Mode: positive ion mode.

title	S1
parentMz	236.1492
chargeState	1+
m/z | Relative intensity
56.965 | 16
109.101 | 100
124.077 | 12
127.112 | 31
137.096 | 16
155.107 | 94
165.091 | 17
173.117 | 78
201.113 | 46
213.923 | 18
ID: C10H22NO5+; most likely C10H18O5 as [M+NH4]+. No structure assigned. (p = 0.98). tR 2.4 min.
Annotated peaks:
- 109.101 = C8H13+
- 127.112 = C8H15O+
- 137.096 = C9H13O+
- 155.107 = C9H15O2+
- 165.091 = C10H13O2+
- 173.117 = C9H17O3+
- 201.113 = C10H17O4+

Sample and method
Organism: Mus musculus
Acquired on: Q-Exactive
Preparation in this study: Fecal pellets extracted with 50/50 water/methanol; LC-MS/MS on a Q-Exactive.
Sample metadata: cage: 12; latitude and longitude as deposited: 32.84 N, 117.26 W; dose: 4 weeks; setting: On counter; genotype: LDLR knockout; material: feces; time: collection 5; extract: 50/50 water/methanol; medium: high-fat diet; treatment: room air control
Dataset: Mouse Fecal Metabolites
Tags: Mouse, Fecal, Feces
